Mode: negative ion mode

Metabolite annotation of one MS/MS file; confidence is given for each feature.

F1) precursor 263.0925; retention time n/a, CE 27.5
strong (>30%): 134.037 [C8H6O2-•] 137.024 [C7H5O3-] 178.027 [C9H6O4-•] 179.035 [C9H7O4- (C5H8O lost)] 263.092 [C14H15O5- precursor]
medium (5-30%): 121.029 [C7H5O2-] 133.030 [C8H5O2-] 135.045 [C8H7O2-] 139.040 [C7H7O3-] 209.118 227.129
weak (<5%): 93.035 106.042 150.032
Interpretation: C14H15O5-; most likely C14H16O5 as [M-H]-. No structure assigned. Likely class: Cinnamic acids and derivatives. (p = 0.99).
Ranked candidates for C14H16O5 [M-H]-: CC(=CCO)COC(=O)C=Cc1ccc(O)c(O)c1 (in silico): 12%; CC(=CCOC(=O)C=Cc1ccc(O)c(O)c1)CO (in silico): 6%; CC(=CCOc1ccc(C=CC(=O)O)cc1O)CO (in silico): 4%; other: 78%

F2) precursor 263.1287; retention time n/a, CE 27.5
strong (>30%): 263.129 [C15H19O4- precursor]
medium (5-30%): 133.030 [C8H5O2-] 134.037 [C8H6O2-•] 135.045 [C8H7O2-] 137.024 [C7H5O3-] 161.024 [C9H5O3-] 179.035 [C9H7O4- (C6H12 lost)]
weak (<5%): 59.014 97.066 [C6H9O-] 121.030 121.102 139.040 [C7H7O3-] 178.027 219.175
Interpretation: The ion is C15H19O4-. Likely class: Cinnamic acids and derivatives. (p = 1.00)

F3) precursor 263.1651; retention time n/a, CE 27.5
strong (>30%): 165.128 [C11H17O- (C5H6O2 lost)] 263.165 [C16H23O3- precursor]
medium (5-30%): 59.014 [C2H3O2-] 163.113 [C11H15O-] 191.144 [C13H19O- (C3H4O2 lost)] 219.175 [C15H23O- (CO2 lost)]
weak (<5%): 80.027 147.082 148.089 [C10H12O-•] 149.097 151.113 [C10H15O-] 166.132 189.128 245.154 [C16H21O2- (H2O lost)]
Interpretation: The ion is C16H23O3-. Likely class: Fatty Acyls. (p = 1.00)

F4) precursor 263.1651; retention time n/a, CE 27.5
strong (>30%): 71.050 [C4H7O-] 263.165 [C16H23O3- precursor]
medium (5-30%): 59.014 [C2H3O2-] 97.066 [C6H9O-] 191.107 [C12H15O2- (C4H8O lost)] 219.176 [C15H23O- (CO2 lost)]
weak (<5%): 83.050 123.082 [C8H11O-] 135.118 [C10H15-] 147.118 165.128 [C11H17O- (C5H6O2 lost)] 179.108 207.140 245.155
Interpretation: The ion is C16H23O3-. Likely class: Fatty Acyls. (p = 1.00)

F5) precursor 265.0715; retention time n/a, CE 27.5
strong (>30%): 69.035 [C4H5O-] 151.040 [C8H7O3-]
medium (5-30%): 72.993 [C2HO3-] 97.029 [C5H5O2-] 108.022 121.029 [C7H5O2-] 123.045 [C7H7O2-] 149.024 [C8H5O3-] 173.061 [C11H9O2- (C2H4O4 lost)]
weak (<5%): 68.998 [C3HO2-] 134.037 203.071 221.082 [C12H13O4- (CO2 lost)] 265.072 [C13H13O6- precursor]
Interpretation: C13H13O6-; most likely C13H14O6 as [M-H]-. No structure assigned. (p = 0.98)

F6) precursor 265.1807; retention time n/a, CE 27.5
strong (>30%): 207.139 [C13H19O2- (C3H6O lost)] 247.170 [C16H23O2- (H2O lost)] 265.181 [C16H25O3- precursor]
medium (5-30%): 59.014 [C2H3O2-] 71.050 [C4H7O-] 203.181 [C15H23- (CH2O3 lost)]
weak (<5%): 71.014 [C3H3O2-] 83.050 [C5H7O-] 149.134 [C11H17-] 163.149 [C12H19-] 189.128 [C13H17O- (C3H8O2 lost)] 208.143 248.174
Interpretation: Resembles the [M-H]- spectrum of FA 20:4;O (m/z 319.2279); the precursor differs by -C4H6. Likely C16H26O3, observed as [M-H]-. The formula is firmer than the structure.

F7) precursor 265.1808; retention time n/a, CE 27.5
strong (>30%): 207.139 [C13H19O2- (C3H6O lost)] 247.170 [C16H23O2- (H2O lost)] 265.181 [C16H25O3- precursor]
medium (5-30%): 59.014 [C2H3O2-] 71.050 [C4H7O-] 203.181 [C15H23- (CH2O3 lost)]
weak (<5%): 71.014 [C3H3O2-] 83.050 [C5H7O-] 96.960 149.134 [C11H17-] 163.149 [C12H19-] 184.011 195.139 208.142
Interpretation: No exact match. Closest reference: FA 20:4;O ([M-H]- 319.2279), shifted by -54.0470 (-C4H6). That gives C16H26O3 ([M-H]-). The formula is firmer than the structure.

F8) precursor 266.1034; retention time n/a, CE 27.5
strong (>30%): 137.061 [C8H9O2-] 152.072 [C8H10NO2-] 178.087 [C10H12NO2- (C3H4O3 lost)]
medium (5-30%): 105.019 [C3H5O4-] 107.050 [C7H7O-] 146.061 [C9H8NO-] 161.025 [C9H5O3-] 172.077 [C11H10NO- (C2H6O4 lost)] 204.103 [C12H14NO2- (CH2O3 lost)] 222.077 [C11H12NO4- (C2H4O lost)] 266.103 [C13H16NO5- precursor]
weak (<5%): 105.035 [C7H5O-] 137.025 [C7H5O3-] 190.088 [C11H12NO2- (C2H4O3 lost)]
Interpretation: The ion is C13H16NO5-. (p = 0.98)

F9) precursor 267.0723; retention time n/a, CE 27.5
strong (>30%): 59.014 [C2H3O2-] 71.014 [C3H3O2-] 267.072 [C9H15O9- precursor]
medium (5-30%): 75.009 [C2H3O3-] 85.030 [C4H5O2-] 87.009 [C3H3O3-] 89.024 [C3H5O3-] 99.009 [C4H3O3-] 101.024 [C4H5O3-] 113.025 [C5H5O3-] 119.035 [C4H7O4-]
weak (<5%): 57.034 [C3H5O-] 72.993 [C2HO3-] 95.014 [C5H3O2-]
Interpretation: C9H15O9-; most likely C9H16O9 as [M-H]-. No structure assigned. (p = 0.98).
Ranked candidates for C9H16O9 [M-H]-: O=C(O)C1OC(OCC(O)CO)C(O)C(O)C1O (in silico): 6%; O=C(O)C1OC(C(O)C(O)CO)C(O)C(O)C1O: 5%; O=C(O)C1OC(OC(CO)CO)C(O)C(O)C1O (in silico): 4%; other: 85%

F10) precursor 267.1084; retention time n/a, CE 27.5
strong (>30%): 59.014 [C2H3O2-] 71.014 [C3H3O2-] 101.024 [C4H5O3-] 161.046 [C6H9O5-] 267.108 [C10H19O8- precursor]
medium (5-30%): 73.029 [C3H5O2-] 83.014 [C4H3O2-] 85.029 [C4H5O2-] 89.024 [C3H5O3-] 105.056 [C4H9O3-] 113.024 [C5H5O3-] 119.035 [C4H7O4-]
weak (<5%): 55.019 [C3H3O-] 159.030
Interpretation: The ion is C10H19O8-. (p = 1.00)

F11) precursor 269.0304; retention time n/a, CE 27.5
strong (>30%): 75.009 [C2H3O3-] 152.012 [C7H4O4-•] 211.025 [C9H7O6- (C2H2O2 lost)] 269.030 [C11H9O8- precursor]
medium (5-30%): 108.022 [C6H4O2-•] 123.045 [C7H7O2-] 167.035 [C8H7O4-] 196.001
weak (<5%): 212.029
Interpretation: C11H9O8-; most likely C11H10O8 as [M-H]-. No structure assigned. Likely class: Benzene and substituted derivatives. (p = 0.99)

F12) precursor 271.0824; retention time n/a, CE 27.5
strong (>30%): 108.022 [C6H4O2-•]
medium (5-30%): 71.014 [C3H3O2-] 109.030 [C6H5O2-] 161.046 [C6H9O5-]
weak (<5%): 59.014 [C2H3O2-] 73.030 [C3H5O2-] 85.030 [C4H5O2-] 101.024 [C4H5O3-] 113.024 [C5H5O3-] 130.087 151.040 [C8H7O3-] 163.040 [C9H7O3-]
Interpretation: Arbutin, C12H16O7, [M-H]-, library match (level 2). SMILES OCC1OC(Oc2ccc(O)cc2)C(O)C(O)C1O A positional isomer or stereoisomer could give the same spectrum.

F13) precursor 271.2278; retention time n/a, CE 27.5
strong (>30%): 271.228 [C16H31O3- precursor]
weak (<5%): 108.022 225.222 [C15H29O- (CH2O2 lost)] 253.217 269.212
Interpretation: The ion is C16H31O3-. Likely class: Fatty Acyls. (p = 1.00)

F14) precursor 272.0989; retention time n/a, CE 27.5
strong (>30%): 130.087 [C6H12NO2-] 272.099 [C8H18NO9- precursor]
medium (5-30%): 59.014 [C2H3O2-] 230.088 [C6H16NO8- (C2H2O lost)]
weak (<5%): 108.022 109.025 117.005 228.074
Interpretation: Formula only (level 4): ion C8H18NO9-; adduct uncertain.

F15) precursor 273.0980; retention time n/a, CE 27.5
strong (>30%): 95.050 [C6H7O-] 101.024 [C4H5O3-] 127.040 [C6H7O3-]
medium (5-30%): 67.019 [C4H3O-] 68.998 [C3HO2-] 111.009 [C5H3O3-] 121.030 [C7H5O2-] 139.004 139.040 [C7H7O3-]
weak (<5%): 99.045 [C5H7O2-] 123.045 165.056 [C9H9O3-] 179.071 223.061
Interpretation: C12H17O7-; most likely C12H18O7 as [M-H]-. No structure assigned. Likely class: Prenol lipids. (p = 0.96)

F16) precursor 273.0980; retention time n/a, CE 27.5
strong (>30%): 67.019 [C4H3O-] 95.050 [C6H7O-] 99.045 [C5H7O2-] 101.025 [C4H5O3-] 127.040 [C6H7O3-] 139.004
medium (5-30%): 68.998 [C3HO2-] 111.009 [C5H3O3-] 121.030 [C7H5O2-] 139.040 [C7H7O3-] 165.055 [C9H9O3-] 241.072 [C11H13O6- (CH4O lost)]
weak (<5%): 69.035 123.046
Interpretation: C12H17O7-; most likely C12H18O7 as [M-H]-. No structure assigned. Likely class: Prenol lipids. (p = 0.97)

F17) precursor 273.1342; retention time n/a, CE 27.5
strong (>30%): 169.123 [C10H17O2-] 241.108 [C12H17O5- (CH4O lost)]
medium (5-30%): 197.118 [C11H17O3- (C2H4O3 lost)]
weak (<5%): 170.127 242.112
Interpretation: C13H21O6-; most likely C13H22O6 as [M-H]-. No structure assigned. (p = 0.98)

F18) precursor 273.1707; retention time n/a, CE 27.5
strong (>30%): 273.171 [C14H25O5- precursor]
medium (5-30%): 125.097 [C8H13O-]
weak (<5%): 83.014 [C4H3O2-] 84.022 127.113 [C8H15O-] 163.113 [C11H15O-] 165.128 [C11H17O-] 171.103 [C9H15O3-] 191.108 [C12H15O2- (C2H10O3 lost)] 209.118 [C12H17O3- (C2H8O2 lost)] 223.134 [C13H19O3- (CH6O2 lost)] 226.121 [C12H18O4-•] 241.145 [C13H21O4- (CH4O lost)] 243.160 [C13H23O4- (CH2O lost)]
Interpretation: C14H25O5-; most likely C14H26O5 as [M-H]-. No structure assigned. (p = 0.99).
Ranked candidates for C14H26O5 [M-H]-: COC(C=CC(O)CCCCCCCC(=O)O)OC (in silico): 18%; other: 82%

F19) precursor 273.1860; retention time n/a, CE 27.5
strong (>30%): 229.196 [C17H25- (CO2 lost)] 273.186 [C18H25O2- precursor]
medium (5-30%): 59.014 [C2H3O2-] 175.149 [C13H19- (C5H6O2 lost)]
weak (<5%): 117.071 [C9H9-] 119.086 121.102 [C9H13-] 125.097 147.081 [C10H11O-] 163.113 [C11H15O-] 177.129 195.138 [C12H19O2- (C6H6 lost)] 230.199 255.175
Interpretation: The ion is C18H25O2-. Likely class: Fatty Acyls. (p = 1.00)

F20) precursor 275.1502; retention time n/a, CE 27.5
strong (>30%): 71.014 [C3H3O2-] 109.066 [C7H9O-] 134.037 [C8H6O2-•] 163.113 [C11H15O-] 207.103 [C12H15O3- (CH8O3 lost)]
medium (5-30%): 59.014 [C2H3O2-] 97.030 [C5H5O2-] 133.029 [C8H5O2-] 135.045 [C8H7O2-] 162.032 171.103 [C9H15O3-] 181.123 [C11H17O2- (C2H6O4 lost)] 225.113 231.103
Interpretation: C13H23O6-; most likely C13H24O6 as [M-H]-. No structure assigned. (p = 0.95)

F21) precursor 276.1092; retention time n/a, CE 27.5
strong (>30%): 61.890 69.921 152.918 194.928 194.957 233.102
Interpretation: No confident match or formula.

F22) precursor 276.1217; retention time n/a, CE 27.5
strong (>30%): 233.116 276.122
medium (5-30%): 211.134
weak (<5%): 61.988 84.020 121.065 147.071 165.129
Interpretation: Unassigned.

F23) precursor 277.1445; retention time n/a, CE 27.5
strong (>30%): 71.050 [C4H7O-] 109.066 [C7H9O-] 165.092 [C10H13O2-] 177.128 [C12H17O-] 215.144 [C15H19O- (CH2O3 lost)] 259.134 [C16H19O3- (H2O lost)] 277.145 [C16H21O4- precursor]
medium (5-30%): 59.014 [C2H3O2-] 107.050 [C7H7O-] 111.045 [C6H7O2-] 147.081 [C10H11O-] 161.097 [C11H13O-] 179.108 [C11H15O2- (C5H6O2 lost)] 233.155 [C15H21O2- (CO2 lost)]
Interpretation: C16H21O4-; most likely C16H22O4 as [M-H]-. No structure assigned. (p = 0.99).
Ranked candidates for C16H22O4 [M-H]-: 6-[2-oxo-5-(3-oxopent-1-enyl)cyclopentyl]hex-4-enoic acid, CCC(=O)C=CC1CCC(=O)C1CC=CCCC(=O)O: 27%; other: 73%

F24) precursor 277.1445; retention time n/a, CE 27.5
strong (>30%): 71.050 [C4H7O-] 109.066 [C7H9O-] 165.092 [C10H13O2-] 215.144 [C15H19O- (CH2O3 lost)] 259.134 [C16H19O3- (H2O lost)] 277.144 [C16H21O4- precursor]
medium (5-30%): 59.014 [C2H3O2-] 111.045 [C6H7O2-] 147.081 [C10H11O-] 161.097 [C11H13O-] 177.128 [C12H17O-] 179.108 [C11H15O2- (C5H6O2 lost)] 233.154 [C15H21O2- (CO2 lost)]
weak (<5%): 107.050 [C7H7O-]
Interpretation: C16H21O4-; most likely C16H22O4 as [M-H]-. No structure assigned. (p = 0.99).
Ranked candidates for C16H22O4 [M-H]-: 6-[2-oxo-5-(3-oxopent-1-enyl)cyclopentyl]hex-4-enoic acid, CCC(=O)C=CC1CCC(=O)C1CC=CCCC(=O)O: 27%; other: 73%

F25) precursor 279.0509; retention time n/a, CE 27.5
strong (>30%): 119.050 [C8H7O-] 163.040 [C9H7O3-]
medium (5-30%): 71.014 [C3H3O2-] 115.004 [C4H3O4-] 133.014 [C4H5O5-]
weak (<5%): 164.044
Interpretation: C13H11O7-; most likely C13H12O7 as [M-H]-. No structure assigned. Likely class: Cinnamic acids and derivatives. (p = 1.00).
Ranked candidates for C13H12O7 [M-H]-: 2-(p-coumaroyl)malic acid, O=C(O)CC(OC(=O)C=Cc1ccc(O)cc1)C(=O)O: 45%; other: 55%

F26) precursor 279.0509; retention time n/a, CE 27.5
strong (>30%): 115.004 [C4H3O4-] 119.050 [C8H7O-] 133.014 [C4H5O5-] 163.040 [C9H7O3-]
medium (5-30%): 71.014 [C3H3O2-]
weak (<5%): 72.993
Interpretation: The ion is C13H11O7-. Likely class: Cinnamic acids and derivatives. (p = 1.00)

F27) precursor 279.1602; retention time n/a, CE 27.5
strong (>30%): 59.014 [C2H3O2-] 163.113 [C11H15O-] 217.160 [C15H21O- (CH2O3 lost)] 261.149 [C16H21O3- (H2O lost)] 279.160 [C16H23O4- precursor]
medium (5-30%): 83.050 [C5H7O-] 95.050 [C6H7O-] 97.030 [C5H5O2-] 97.066 [C6H9O-] 135.082 [C9H11O-] 137.097 [C9H13O-] 139.077 [C8H11O2-] 181.087 [C10H13O3- (C6H10O lost)] 181.123 [C11H17O2- (C5H6O2 lost)]
Interpretation: C16H23O4-; most likely C16H24O4 as [M-H]-. No structure assigned. (p = 0.99)

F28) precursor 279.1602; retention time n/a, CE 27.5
strong (>30%): 59.014 [C2H3O2-] 163.113 [C11H15O-] 200.012 217.160 [C15H21O- (CH2O3 lost)] 261.149 [C16H21O3- (H2O lost)]
medium (5-30%): 95.050 [C6H7O-] 97.030 [C5H5O2-] 97.066 [C6H9O-] 135.082 [C9H11O-] 137.097 [C9H13O-] 181.124 [C11H17O2- (C5H6O2 lost)] 189.128 [C13H17O- (C3H6O3 lost)] 218.162 279.160 [C16H23O4- precursor]
Interpretation: C16H23O4-; most likely C16H24O4 as [M-H]-. No structure assigned. (p = 0.96)

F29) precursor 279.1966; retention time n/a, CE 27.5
strong (>30%): 171.103 [C9H15O3-] 261.186 [C17H25O2- (H2O lost)] 279.196 [C17H27O3- precursor]
medium (5-30%): 107.087 [C8H11-] 183.139 [C11H19O2- (C6H8O lost)] 217.196 [C16H25- (CH2O3 lost)] 235.171 [C15H23O2- (C2H4O lost)] 262.190
weak (<5%): 59.014 [C2H3O2-] 134.895 185.118 211.134
Interpretation: The ion is C17H27O3-. Likely class: Fatty Acyls. (p = 1.00)

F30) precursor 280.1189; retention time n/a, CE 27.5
strong (>30%): 150.056 [C8H8NO2-] 194.082 [C10H12NO3- (C4H6O2 lost)]
medium (5-30%): 59.014 [C2H3O2-] 92.051 [C6H6N-] 280.119 [C14H18NO5- precursor]
weak (<5%): 118.030 135.033 151.059
Interpretation: Ion formula probably C14H18NO5-. (p = 0.87)

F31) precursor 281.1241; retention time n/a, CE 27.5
strong (>30%): 59.014 [C2H3O2-] 71.014 [C3H3O2-] 89.024 [C3H5O3-] 101.024 [C4H5O3-] 113.024 [C5H5O3-] 161.045 [C6H9O5-] 281.124 [C11H21O8- precursor]
medium (5-30%): 73.029 [C3H5O2-] 83.014 [C4H3O2-] 85.029 [C4H5O2-] 95.014 [C5H3O2-] 99.009 [C4H3O3-] 119.035 [C4H7O4-] 119.071 [C5H11O3-]
Interpretation: The ion is C11H21O8-. (p = 1.00)

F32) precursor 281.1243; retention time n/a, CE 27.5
strong (>30%): 59.014 [C2H3O2-]
medium (5-30%): 161.025 179.035 [C9H7O4-]
weak (<5%): 101.025 135.045 [C8H7O2-] 177.056 221.046 221.103
Interpretation: The ion is C11H21O8-. (p = 1.00)

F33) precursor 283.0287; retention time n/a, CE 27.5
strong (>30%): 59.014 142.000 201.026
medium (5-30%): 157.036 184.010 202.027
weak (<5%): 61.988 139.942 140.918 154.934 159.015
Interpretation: No confident match or formula.
